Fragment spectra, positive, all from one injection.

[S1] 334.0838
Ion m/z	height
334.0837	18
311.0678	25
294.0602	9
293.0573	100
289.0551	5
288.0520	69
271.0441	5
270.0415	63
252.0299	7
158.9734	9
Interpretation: Not annotated. tR 745 s.

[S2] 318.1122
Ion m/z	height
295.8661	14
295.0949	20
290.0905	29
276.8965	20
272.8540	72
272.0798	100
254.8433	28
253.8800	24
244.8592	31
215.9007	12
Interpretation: No confident match or formula. tR 747 s.

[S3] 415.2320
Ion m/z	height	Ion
415.2314	17	C22H31N4O4+ (precursor)
330.1799	11	C18H24N3O3+ (C4H7NO lost)
312.1696	60	C18H22N3O2+ (C4H9NO2 lost)
302.1484	11
256.1801	25	C16H22N3+ (C6H9NO4 lost)
217.0965	17	C12H13N2O2+ (C10H18N2O2 lost)
189.1014	12	C11H13N2O+
171.1487	20	C9H19N2O+
119.0853	17
58.0653	100	C3H8N+
Interpretation: Level 2: Tentoxin | C22H30N4O4 | [M+H]+ | CC(C)CC1NC(=O)C(C)N(C)C(=O)CNC(=O)C(=Cc2ccccc2)N(C)C1=O Isomers are not excluded. Class: Organic acids and derivatives / Carboxylic acids and derivatives. tR 747 s.

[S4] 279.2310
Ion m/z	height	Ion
279.2309	59	C18H31O2+ (precursor)
261.0753	25
255.8809	31
219.0649	33
149.0231	38
123.1166	37	C9H15+ (C9H16O2 lost)
109.1009	55	C8H13+ (C10H18O2 lost)
95.0853	92	C7H11+ (C11H20O2 lost)
81.0697	100	C6H9+ (C12H22O2 lost)
67.0542	71	C5H7+
Interpretation: Ion formula C18H31O2+; adduct and structure open. (p = 1.00). tR 745 s.

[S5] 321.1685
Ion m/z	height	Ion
321.1685	70	C18H25O5+ (precursor)
303.1585	61	C18H23O4+ (H2O lost)
285.1480	71	C18H21O3+ (2 H2O lost)
274.8518	60
267.1373	46	C18H19O2+ (3 H2O lost)
181.1219	58	C11H17O2+ (C7H8O3 lost)
163.1112	100	C11H15O+ (C7H10O4 lost)
145.1010	38	C11H13+ (C7H12O5 lost)
123.0437	58	C7H7O2+ (C11H18O3 lost)
121.1007	39
Interpretation: Likely formula C18H24O5 ([M+H]+, ion C18H25O5+). (p = 0.76). tR 750 s.

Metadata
Species: Alternaria
Instrument: Q Exactive
Study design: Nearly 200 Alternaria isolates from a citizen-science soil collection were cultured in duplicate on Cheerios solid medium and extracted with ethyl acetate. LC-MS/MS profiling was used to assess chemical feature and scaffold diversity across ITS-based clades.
Time: 3 weeks
Extract: ethyl acetate
Method: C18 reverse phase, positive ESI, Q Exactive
Material: fungal culture extract
Title: Chemical and Genetic Fungal Diversity
